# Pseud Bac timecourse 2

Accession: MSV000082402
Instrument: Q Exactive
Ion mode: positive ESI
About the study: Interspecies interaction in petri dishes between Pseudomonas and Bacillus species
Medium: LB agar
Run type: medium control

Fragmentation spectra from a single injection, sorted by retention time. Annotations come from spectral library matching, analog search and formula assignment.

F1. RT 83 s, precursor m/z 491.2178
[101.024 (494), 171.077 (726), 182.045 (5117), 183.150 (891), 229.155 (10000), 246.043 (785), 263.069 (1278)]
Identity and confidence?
Ion formula C20H35N4O8S+; adduct and structure open. Likely class: Polypeptides. Confidence 0.98.
Assigned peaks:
- 101.024: C4H5O3+
- 171.077: C7H11N2O3+
- 182.045: C8H8NO4+
- 183.150: C10H19N2O+
- 229.155: C11H21N2O3+
- 246.043: C9H12NO5S+

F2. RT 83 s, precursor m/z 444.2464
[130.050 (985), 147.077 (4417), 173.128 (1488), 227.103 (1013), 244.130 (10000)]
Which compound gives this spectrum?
C19H34N5O7+; most likely C19H33N5O7 as [M+H]+. No structure assigned. Confidence 0.99.
Chance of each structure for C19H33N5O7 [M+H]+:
- CCC(C)C(NC(=O)C(N)CO)C(=O)N1CCCC1C(=O)NC(CCC(N)=O)C(=O)O (in silico): 0.13
- CC(C)CC(NC(=O)C(N)CO)C(=O)N1CCCC1C(=O)NC(CCC(N)=O)C(=O)O (in silico): 0.06
- other: 0.81
Assigned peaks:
- 130.050: C5H8NO3+
- 147.077: C5H11N2O3+
- 173.128: C8H17N2O2+
- 227.103: C10H15N2O4+
- 244.130: C10H18N3O4+

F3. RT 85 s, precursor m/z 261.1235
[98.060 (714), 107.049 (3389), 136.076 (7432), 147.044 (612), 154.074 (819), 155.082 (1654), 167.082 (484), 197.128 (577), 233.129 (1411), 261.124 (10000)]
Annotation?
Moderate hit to cyclo(tyrosyl-prolyl), O=C1C(Cc2ccc(O)cc2)N=C(O)C2CCCN12; C14H16N2O3 as [M+H]+. The formula is firmer than the structure.
Assigned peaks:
- 98.060: C5H8NO+ (loss of C9H9NO2)
- 107.049: C7H7O+ (loss of C7H10N2O2)
- 136.076: C8H10NO+ (loss of C6H7NO2)
- 147.044: C9H7O2+ (loss of C5H10N2O)
- 154.074: C7H10N2O2+•
- 155.082: C7H11N2O2+ (loss of C7H6O)
- 233.129: C13H17N2O2+ (loss of CO)
- 261.124: precursor

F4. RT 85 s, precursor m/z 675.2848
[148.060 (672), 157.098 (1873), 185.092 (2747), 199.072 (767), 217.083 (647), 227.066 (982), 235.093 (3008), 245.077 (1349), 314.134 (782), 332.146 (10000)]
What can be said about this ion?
Ion formula C27H43N6O14+; adduct and structure open. Confidence 0.99.
Assigned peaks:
- 148.060: C5H10NO4+
- 157.098: C7H13N2O2+
- 185.092: C8H13N2O3+
- 227.066: C9H11N2O5+
- 245.077: C9H13N2O6+

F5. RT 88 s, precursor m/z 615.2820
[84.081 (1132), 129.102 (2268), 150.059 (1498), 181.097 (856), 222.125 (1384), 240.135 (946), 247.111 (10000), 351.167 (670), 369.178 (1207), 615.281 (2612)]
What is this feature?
C26H43N6O9S+; most likely C26H42N6O9S as [M+H]+. No structure assigned. Likely class: Polypeptides. Confidence 0.96.
Chance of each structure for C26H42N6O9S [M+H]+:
- CSCCC(NC(=O)C1CCCN1C(=O)C(CCC(=O)O)NC(=O)C(CCCCN)NC(=O)C1CCC(=O)N1)C(=O)O (in silico): 0.23
- other: 0.77
Assigned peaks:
- 84.081: C5H10N+
- 129.102: C6H13N2O+
- 150.059: C5H12NO2S+
- 181.097: C9H13N2O2+
- 222.125: C11H16N3O2+
- 240.135: C11H18N3O3+
- 369.178: C16H25N4O6+
- 615.281: precursor

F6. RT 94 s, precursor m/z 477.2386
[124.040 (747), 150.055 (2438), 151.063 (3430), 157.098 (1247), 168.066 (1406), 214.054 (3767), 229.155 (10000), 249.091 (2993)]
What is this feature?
Ion formula C20H37N4O7S+; adduct and structure open. Confidence 0.95.
Assigned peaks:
- 124.040: C6H6NO2+
- 150.055: C8H8NO2+
- 151.063: C8H9NO2+•
- 157.098: C7H13N2O2+
- 168.066: C8H10NO3+
- 214.054: C9H12NO3S+
- 229.155: C11H21N2O3+

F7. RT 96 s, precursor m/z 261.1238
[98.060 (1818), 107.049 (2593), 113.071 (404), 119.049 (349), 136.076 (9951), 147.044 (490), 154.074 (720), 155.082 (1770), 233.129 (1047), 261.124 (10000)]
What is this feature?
[M+H]+, C14H16N2O3, O=C1C(Cc2ccc(O)cc2)N=C(O)C2CCCN12, cyclo(tyrosyl-prolyl) [level 2].
Assigned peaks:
- 98.060: C5H8NO+ (loss of C9H9NO2)
- 107.049: C7H7O+ hydroxybenzyl
- 113.071: C5H9N2O+ (loss of C9H8O2)
- 119.049: C8H7O+ (loss of C6H10N2O2)
- 136.076: C8H10NO+ tyrosine immonium
- 147.044: C9H7O2+ (loss of C5H10N2O)
- 155.082: C7H11N2O2+ (loss of C7H6O)
- 233.129: C13H17N2O2+ (loss of CO)
- 261.124: precursor

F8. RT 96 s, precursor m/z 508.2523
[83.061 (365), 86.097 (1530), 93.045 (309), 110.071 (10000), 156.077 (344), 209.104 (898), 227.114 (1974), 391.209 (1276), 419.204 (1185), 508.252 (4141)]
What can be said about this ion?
C22H34N7O7+; most likely C22H33N7O7 as [M+H]+. No structure assigned. Likely class: Polypeptides. Confidence 0.96.
Chance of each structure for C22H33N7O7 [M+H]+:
- CCC(C)C(NC(=O)CNC(=O)C1CCC(=O)N1)C(=O)NC(Cc1cnc[nH]1)C(=O)NC(C)C(=O)O (in silico): 0.21
- other: 0.79
Assigned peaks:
- 86.097: C5H12N+
- 110.071: C5H8N3+
- 209.104: C9H13N4O2+
- 227.114: C9H15N4O3+
- 391.209: C18H27N6O4+ (loss of C4H7NO3)
- 419.204: C19H27N6O5+ (loss of C3H7NO2)
- 508.252: precursor

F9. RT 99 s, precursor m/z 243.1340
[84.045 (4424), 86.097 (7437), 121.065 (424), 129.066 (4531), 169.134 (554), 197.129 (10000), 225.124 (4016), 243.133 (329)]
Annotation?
Ion formula C11H19N2O4+; adduct and structure open. Confidence 1.00.
Assigned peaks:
- 84.045: C4H6NO+ (loss of C7H13NO3)
- 86.097: C5H12N+ (loss of C6H7NO4)
- 121.065: C8H9O+ (loss of C3H10N2O3)
- 129.066: C5H9N2O2+ (loss of C6H10O2)
- 169.134: C9H17N2O+ (loss of C2H2O3)
- 197.129: C10H17N2O2+ (loss of CH2O2)
- 225.124: C11H17N2O3+ (loss of H2O)
- 243.133: precursor

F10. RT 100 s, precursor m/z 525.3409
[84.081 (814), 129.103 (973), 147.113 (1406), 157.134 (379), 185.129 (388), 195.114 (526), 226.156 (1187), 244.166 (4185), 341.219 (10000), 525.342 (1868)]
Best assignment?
C25H45N6O6+; most likely C25H44N6O6 as [M+H]+. No structure assigned. Confidence 0.99.
Chance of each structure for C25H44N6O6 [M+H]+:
- CCC(C)C(NC(=O)C(C)N)C(=O)N1CCCC1C(=O)N1CCCC1C(=O)NC(CCCCN)C(=O)O (in silico): 0.15
- CC(C)CC(NC(=O)C(C)N)C(=O)N1CCCC1C(=O)N1CCCC1C(=O)NC(CCCCN)C(=O)O (in silico): 0.09
- other: 0.76
Assigned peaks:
- 84.081: C5H10N+
- 129.103: C6H13N2O+
- 147.113: C6H15N2O2+
- 195.114: C10H15N2O2+
- 226.156: C11H20N3O2+
- 244.166: C11H22N3O3+
- 341.219: C16H29N4O4+ (loss of C9H16N2O2)
- 525.342: precursor

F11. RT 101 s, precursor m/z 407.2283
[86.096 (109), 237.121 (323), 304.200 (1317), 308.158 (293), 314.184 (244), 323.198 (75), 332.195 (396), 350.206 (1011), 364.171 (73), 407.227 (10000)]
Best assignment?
C18H32N4NaO5+; most likely C18H32N4O5 as [M+Na]+. No structure assigned. Likely class: Polypeptides. Confidence 0.99.
Chance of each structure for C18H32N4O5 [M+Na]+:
- CC(C)CC(NC(=O)C1CCCN1C(=O)C(N)C(C)C)C(=O)NCC(=O)O (in silico): 0.06
- CCC(C)C(NC(=O)C1CCCN1C(=O)C(N)C(C)C)C(=O)NCC(=O)O (in silico): 0.06
- other: 0.88
Assigned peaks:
- 86.096: C5H12N+
- 304.200: C15H27N3NaO2+ (loss of C3H5NO3)
- 308.158: C13H23N3NaO4+ (loss of C5H9NO)
- 314.184: C16H25N3NaO2+ (loss of C2H7NO3)
- 323.198: C17H27N2O4+ (loss of CH5N2NaO)
- 332.195: C16H27N3NaO3+ (loss of C2H5NO2)
- 407.227: precursor

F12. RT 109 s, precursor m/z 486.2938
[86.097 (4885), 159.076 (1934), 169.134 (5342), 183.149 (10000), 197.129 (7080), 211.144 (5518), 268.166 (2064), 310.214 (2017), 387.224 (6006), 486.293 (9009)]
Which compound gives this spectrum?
C22H40N5O7+; most likely C22H39N5O7 as [M+H]+. No structure assigned. Confidence 0.99.
Assigned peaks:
- 86.097: C5H12N+
- 159.076: C6H11N2O3+
- 169.134: C9H17N2O+
- 183.149: C10H19N2O+
- 197.129: C10H17N2O2+
- 211.144: C11H19N2O2+
- 268.166: C13H22N3O3+
- 310.214: C16H28N3O3+ (loss of C6H12N2O4)
- 387.224: C17H31N4O6+ (loss of C5H9NO)
- 486.293: precursor

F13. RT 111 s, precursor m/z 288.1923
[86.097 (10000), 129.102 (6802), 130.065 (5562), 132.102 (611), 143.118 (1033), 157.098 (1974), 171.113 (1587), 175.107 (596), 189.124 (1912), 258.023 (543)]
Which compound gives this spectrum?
C13H26N3O4+; most likely C13H25N3O4 as [M+H]+. No structure assigned. Confidence 0.97.
Chance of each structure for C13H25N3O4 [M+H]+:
- Gly-Val-Leu, CC(C)CC(NC(=O)C(NC(=O)CN)C(C)C)C(=O)O: 0.10
- Gly-Leu-Val, CC(C)CC(NC(=O)CN)C(=O)NC(C(=O)O)C(C)C: 0.08
- Leu-Gly-Val, CC(C)CC(N)C(=O)NCC(=O)NC(C(=O)O)C(C)C: 0.07
- Gly-Ile-Val, CCC(C)C(NC(=O)CN)C(=O)NC(C(=O)O)C(C)C: 0.06
- Gly-Val-Ile, CCC(C)C(NC(=O)C(NC(=O)CN)C(C)C)C(=O)O: 0.05
- other: 0.64
Assigned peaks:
- 86.097: C5H12N+
- 129.102: C6H13N2O+ (loss of C7H13NO3)
- 130.065: C9H8N+ (loss of C4H18N2O4)
- 132.102: C6H14NO2+ (loss of C7H12N2O2)
- 143.118: C7H15N2O+ (loss of C6H11NO3)
- 157.098: C7H13N2O2+ (loss of C6H13NO2)
- 171.113: C8H15N2O2+ (loss of C5H11NO2)
- 175.107: C7H15N2O3+ (loss of C6H11NO)
- 189.124: C8H17N2O3+ (loss of C5H9NO)

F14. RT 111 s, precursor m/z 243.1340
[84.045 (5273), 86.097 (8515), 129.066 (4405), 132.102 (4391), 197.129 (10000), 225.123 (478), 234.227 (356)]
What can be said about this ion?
C11H19N2O4+; most likely C11H18N2O4 as [M+H]+. No structure assigned. Likely class: Carboxylic acids and derivatives. Confidence 0.84.
Chance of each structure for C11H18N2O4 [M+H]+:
- 3-(5-butan-2-yl-3,6-dioxopiperazin-2-yl)propanoic acid, CCC(C)C1NC(=O)C(CCC(=O)O)NC1=O: 0.06
- PyroglutamylIsoleucine, CCC(C)C(NC(=O)C1CCC(=O)N1)C(=O)O: 0.06
- Pyroglutamylleucine, CC(C)CC(NC(=O)C1CCC(=O)N1)C(=O)O: 0.05
- other: 0.83
Assigned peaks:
- 84.045: C4H6NO+ (loss of C7H13NO3)
- 86.097: C5H12N+ (loss of C6H7NO4)
- 129.066: C5H9N2O2+ (loss of C6H10O2)
- 132.102: C6H14NO2+ (loss of C5H5NO2)
- 197.129: C10H17N2O2+ (loss of CH2O2)
- 225.123: C11H17N2O3+ (loss of H2O)

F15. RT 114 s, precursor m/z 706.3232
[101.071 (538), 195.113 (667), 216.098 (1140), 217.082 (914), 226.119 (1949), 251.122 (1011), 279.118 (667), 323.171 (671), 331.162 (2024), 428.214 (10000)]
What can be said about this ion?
C32H48N7O9S+; most likely C32H47N7O9S as [M+H]+. No structure assigned. Likely class: Polypeptides. Confidence 0.94.
Chance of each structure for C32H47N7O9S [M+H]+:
- CSCCC(N)C(=O)NC(Cc1ccccc1)C(=O)N1CCCC1C(=O)N1CCCC1C(=O)NC(CCC(N)=O)C(=O)NC(CO)C(=O)O (in silico): 0.19
- other: 0.81
Assigned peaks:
- 101.071: C4H9N2O+
- 195.113: C10H15N2O2+
- 216.098: C8H14N3O4+
- 217.082: C8H13N2O5+
- 226.119: C10H16N3O3+
- 251.122: C13H19N2OS+
- 331.162: C13H23N4O6+

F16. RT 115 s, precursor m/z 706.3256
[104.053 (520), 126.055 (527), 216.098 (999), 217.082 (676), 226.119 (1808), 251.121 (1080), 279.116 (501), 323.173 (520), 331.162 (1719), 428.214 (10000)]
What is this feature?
C32H48N7O9S+; most likely C32H47N7O9S as [M+H]+. No structure assigned. Confidence 0.94.
Chance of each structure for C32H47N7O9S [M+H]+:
- CSCCC(N)C(=O)NC(Cc1ccccc1)C(=O)N1CCCC1C(=O)N1CCCC1C(=O)NC(CCC(N)=O)C(=O)NC(CO)C(=O)O (in silico): 0.19
- other: 0.81
Assigned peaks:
- 104.053: C4H10NS+
- 126.055: C6H8NO2+
- 217.082: C8H13N2O5+
- 226.119: C10H16N3O3+
- 251.121: C13H19N2OS+
- 323.173: C15H23N4O4+
- 331.162: C13H23N4O6+

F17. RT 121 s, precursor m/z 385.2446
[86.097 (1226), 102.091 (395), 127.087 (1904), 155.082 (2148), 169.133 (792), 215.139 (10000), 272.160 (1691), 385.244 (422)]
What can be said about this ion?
C18H33N4O5+; most likely C18H32N4O5 as [M+H]+. No structure assigned. Confidence 1.00.
Chance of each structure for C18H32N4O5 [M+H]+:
- CCC(C)C(N)C(=O)NCC(=O)N1CCCC1C(=O)NC(C(=O)O)C(C)C (in silico): 0.11
- CC(C)CC(N)C(=O)NCC(=O)N1CCCC1C(=O)NC(C(=O)O)C(C)C (in silico): 0.11
- other: 0.78
Assigned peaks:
- 86.097: C5H12N+
- 127.087: C6H11N2O+
- 155.082: C7H11N2O2+
- 169.133: C9H17N2O+
- 215.139: C10H19N2O3+ (loss of C8H14N2O2)
- 272.160: C12H22N3O4+ (loss of C6H11NO)
- 385.244: precursor

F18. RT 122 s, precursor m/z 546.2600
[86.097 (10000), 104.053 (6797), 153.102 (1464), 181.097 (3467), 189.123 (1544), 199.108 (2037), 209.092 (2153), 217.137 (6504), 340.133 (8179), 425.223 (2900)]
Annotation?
C23H40N5O8S+; most likely C23H39N5O8S as [M+H]+. No structure assigned. Likely class: Polypeptides. Confidence 0.98.
Chance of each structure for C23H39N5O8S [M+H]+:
- CSCCC(NC(=O)C1CCCN1C(=O)C(N)CCC(=O)O)C(=O)NC(CC(C)C)C(=O)NCC(=O)O (in silico): 0.12
- CCC(C)C(NC(=O)C(CCSC)NC(=O)C1CCCN1C(=O)C(N)CCC(=O)O)C(=O)NCC(=O)O (in silico): 0.04
- other: 0.84
Assigned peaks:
- 86.097: C5H12N+
- 104.053: C4H10NS+
- 153.102: C8H13N2O+
- 181.097: C9H13N2O2+
- 189.123: C8H17N2O3+
- 199.108: C9H15N2O3+
- 209.092: C10H13N2O3+
- 217.137: C10H21N2OS+
- 340.133: C15H22N3O4S+

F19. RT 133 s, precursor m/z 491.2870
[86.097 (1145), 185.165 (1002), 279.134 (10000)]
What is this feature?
C25H39N4O6+; most likely C25H38N4O6 as [M+H]+. No structure assigned. Confidence 1.00.
Chance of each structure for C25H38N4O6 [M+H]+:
- CCC(C)C(NC(=O)C(N)C(C)C)C(=O)N1CCCC1C(=O)NC(Cc1ccc(O)cc1)C(=O)O (in silico): 0.05
- CC(C)CC(N)C(=O)NC(C(=O)N1CCCC1C(=O)NC(Cc1ccc(O)cc1)C(=O)O)C(C)C (in silico): 0.03
- CCC(C)C(N)C(=O)NC(C(=O)N1CCCC1C(=O)NC(Cc1ccc(O)cc1)C(=O)O)C(C)C (in silico): 0.03
- CC(C)CC(NC(=O)C(N)C(C)C)C(=O)N1CCCC1C(=O)NC(Cc1ccc(O)cc1)C(=O)O (in silico): 0.03
- other: 0.86
Assigned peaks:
- 86.097: C5H12N+
- 185.165: C10H21N2O+
- 279.134: C14H19N2O4+

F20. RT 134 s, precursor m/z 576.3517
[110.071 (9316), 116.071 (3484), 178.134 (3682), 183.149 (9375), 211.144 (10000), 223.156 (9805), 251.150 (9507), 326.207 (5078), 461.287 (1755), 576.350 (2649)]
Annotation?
C28H46N7O6+; most likely C28H45N7O6 as [M+H]+. No structure assigned. Likely class: Polypeptides. Confidence 1.00.
Chance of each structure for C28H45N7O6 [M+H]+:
- CC(C)CC(NC(=O)C1CCCN1C(=O)C(CC(C)C)NC(=O)C(N)Cc1cnc[nH]1)C(=O)N1CCCC1C(=O)O: 0.30
- CC(C)CC(N)C(=O)NC(Cc1cnc[nH]1)C(=O)N1CCCC1C(=O)NC(CC(C)C)C(=O)N1CCCC1C(=O)O (in silico): 0.04
- other: 0.66
Assigned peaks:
- 110.071: C5H8N3+
- 116.071: C5H10NO2+
- 178.134: C10H16N3+
- 183.149: C10H19N2O+
- 211.144: C11H19N2O2+
- 223.156: C11H19N4O+
- 461.287: C23H37N6O4+ (loss of C5H9NO2)
- 576.350: precursor

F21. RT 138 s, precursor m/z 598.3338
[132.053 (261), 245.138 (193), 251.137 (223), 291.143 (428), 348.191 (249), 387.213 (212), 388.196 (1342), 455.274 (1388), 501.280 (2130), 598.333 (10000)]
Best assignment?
C28H45N7NaO6+; most likely C28H45N7O6 as [M+Na]+. No structure assigned. Confidence 1.00.
Chance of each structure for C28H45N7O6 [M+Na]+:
- CC(C)CC(NC(=O)C1CCCN1C(=O)C(CC(C)C)NC(=O)C(N)Cc1cnc[nH]1)C(=O)N1CCCC1C(=O)O: 0.30
- CCC(C)C(NC(=O)C1CCCN1C(=O)C(NC(=O)C(N)Cc1cnc[nH]1)C(C)CC)C(=O)N1CCCC1C(=O)O (in silico): 0.04
- other: 0.66
Assigned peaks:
- 132.053: C5H7N3Na+
- 251.137: C11H20N2NaO3+
- 455.274: C22H36N6NaO3+ (loss of C6H9NO3)
- 598.333: precursor

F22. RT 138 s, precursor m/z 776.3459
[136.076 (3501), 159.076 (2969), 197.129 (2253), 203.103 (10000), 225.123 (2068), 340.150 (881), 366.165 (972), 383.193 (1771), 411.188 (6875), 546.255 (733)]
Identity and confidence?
C35H50N7O13+; most likely C35H49N7O13 as [M+H]+. No structure assigned. Confidence 0.92.
Chance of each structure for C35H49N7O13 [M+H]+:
- CC(C)CC(NC(=O)C1CCC(=O)N1)C(=O)NC(CC(=O)O)C(=O)NC(C)C(=O)NC(Cc1ccc(O)cc1)C(=O)N1CCCC1C(=O)NC(CO)C(=O)O (in silico): 0.10
- other: 0.90
Assigned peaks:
- 136.076: C8H10NO+
- 159.076: C6H11N2O3+
- 197.129: C10H17N2O2+
- 203.103: C8H15N2O4+
- 225.123: C11H17N2O3+

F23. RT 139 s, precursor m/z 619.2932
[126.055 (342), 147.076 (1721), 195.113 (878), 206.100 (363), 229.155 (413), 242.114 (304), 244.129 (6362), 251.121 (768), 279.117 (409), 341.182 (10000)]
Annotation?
C29H43N6O7S+; most likely C29H42N6O7S as [M+H]+. No structure assigned. Confidence 0.98.
Chance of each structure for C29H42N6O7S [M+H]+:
- CSCCC(N)C(=O)NC(Cc1ccccc1)C(=O)N1CCCC1C(=O)N1CCCC1C(=O)NC(CCC(N)=O)C(=O)O (in silico): 0.22
- other: 0.78
Assigned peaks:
- 147.076: C5H11N2O3+
- 195.113: C10H15N2O2+
- 229.155: C11H21N2O3+
- 244.129: C10H18N3O4+
- 251.121: C13H19N2OS+
- 341.182: C15H25N4O5+

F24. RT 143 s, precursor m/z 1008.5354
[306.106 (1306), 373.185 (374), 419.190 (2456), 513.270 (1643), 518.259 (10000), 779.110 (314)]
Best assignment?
Not annotated.

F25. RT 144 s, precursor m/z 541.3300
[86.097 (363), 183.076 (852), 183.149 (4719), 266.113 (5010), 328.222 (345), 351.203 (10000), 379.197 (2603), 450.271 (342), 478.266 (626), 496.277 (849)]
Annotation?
Unassigned.

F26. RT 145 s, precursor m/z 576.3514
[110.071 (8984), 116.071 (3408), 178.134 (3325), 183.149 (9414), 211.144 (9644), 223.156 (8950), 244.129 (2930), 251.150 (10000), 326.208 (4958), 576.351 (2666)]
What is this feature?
C28H46N7O6+; most likely C28H45N7O6 as [M+H]+. No structure assigned. Likely class: Polypeptides. Confidence 0.98.
Chance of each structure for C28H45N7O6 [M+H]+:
- CC(C)CC(NC(=O)C1CCCN1C(=O)C(CC(C)C)NC(=O)C(N)Cc1cnc[nH]1)C(=O)N1CCCC1C(=O)O: 0.30
- CC(C)CC(N)C(=O)NC(Cc1cnc[nH]1)C(=O)N1CCCC1C(=O)NC(CC(C)C)C(=O)N1CCCC1C(=O)O (in silico): 0.04
- other: 0.66
Assigned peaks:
- 110.071: C5H8N3+
- 116.071: C5H10NO2+
- 178.134: C10H16N3+
- 183.149: C10H19N2O+
- 211.144: C11H19N2O2+
- 576.351: precursor

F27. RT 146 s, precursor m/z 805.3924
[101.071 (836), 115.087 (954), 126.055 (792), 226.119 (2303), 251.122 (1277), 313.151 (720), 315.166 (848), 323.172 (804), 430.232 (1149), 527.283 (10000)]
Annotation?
C37H57N8O10S+; most likely C37H56N8O10S as [M+H]+. No structure assigned. Confidence 0.93.
Chance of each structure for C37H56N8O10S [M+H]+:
- CSCCC(N)C(=O)NC(Cc1ccccc1)C(=O)N1CCCC1C(=O)N1CCCC1C(=O)NC(CCC(N)=O)C(=O)NC(CO)C(=O)NC(C(=O)O)C(C)C (in silico): 0.19
- other: 0.81
Assigned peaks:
- 101.071: C4H9N2O+
- 115.087: C5H11N2O+
- 126.055: C6H8NO2+
- 226.119: C10H16N3O3+

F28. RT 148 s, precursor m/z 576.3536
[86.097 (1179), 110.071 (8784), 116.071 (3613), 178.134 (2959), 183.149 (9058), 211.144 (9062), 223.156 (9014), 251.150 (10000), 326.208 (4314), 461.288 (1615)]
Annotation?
C28H46N7O6+; most likely C28H45N7O6 as [M+H]+. No structure assigned. Confidence 0.99.
Chance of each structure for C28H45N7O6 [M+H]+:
- CC(C)CC(NC(=O)C1CCCN1C(=O)C(CC(C)C)NC(=O)C(N)Cc1cnc[nH]1)C(=O)N1CCCC1C(=O)O: 0.30
- CC(C)CC(N)C(=O)NC(Cc1cnc[nH]1)C(=O)N1CCCC1C(=O)NC(CC(C)C)C(=O)N1CCCC1C(=O)O (in silico): 0.04
- other: 0.66
Assigned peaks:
- 86.097: C5H12N+
- 110.071: C5H8N3+
- 116.071: C5H10NO2+
- 178.134: C10H16N3+
- 183.149: C10H19N2O+
- 211.144: C11H19N2O2+
- 223.156: C11H19N4O+
- 461.288: C23H37N6O4+ (loss of C5H9NO2)

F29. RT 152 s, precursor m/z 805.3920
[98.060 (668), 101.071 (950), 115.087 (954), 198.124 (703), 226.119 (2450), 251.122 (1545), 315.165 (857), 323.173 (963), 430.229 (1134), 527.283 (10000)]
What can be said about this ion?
C37H57N8O10S+; most likely C37H56N8O10S as [M+H]+. No structure assigned. Confidence 0.93.
Chance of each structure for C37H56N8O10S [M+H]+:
- CSCCC(N)C(=O)NC(Cc1ccccc1)C(=O)N1CCCC1C(=O)N1CCCC1C(=O)NC(CCC(N)=O)C(=O)NC(CO)C(=O)NC(C(=O)O)C(C)C (in silico): 0.19
- other: 0.81
Assigned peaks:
- 98.060: C5H8NO+
- 101.071: C4H9N2O+
- 115.087: C5H11N2O+
- 198.124: C9H16N3O2+
- 226.119: C10H16N3O3+

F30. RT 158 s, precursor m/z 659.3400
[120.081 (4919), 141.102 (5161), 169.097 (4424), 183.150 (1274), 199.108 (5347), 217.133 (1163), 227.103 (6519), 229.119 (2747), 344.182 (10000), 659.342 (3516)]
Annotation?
C32H47N6O9+; most likely C32H46N6O9 as [M+H]+. No structure assigned. Confidence 0.95.
Chance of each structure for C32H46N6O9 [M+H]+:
- CC(N)C(=O)N1CCCC1C(=O)NC(Cc1ccccc1)C(=O)N1CCCC1C(=O)NC(CCC(=O)O)C(=O)NC(C(=O)O)C(C)C (in silico): 0.23
- other: 0.77
Assigned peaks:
- 120.081: C8H10N+
- 141.102: C7H13N2O+
- 169.097: C8H13N2O2+
- 183.150: C10H19N2O+
- 199.108: C9H15N2O3+
- 217.133: C13H17N2O+
- 227.103: C10H15N2O4+
- 344.182: C15H26N3O6+
- 659.342: precursor
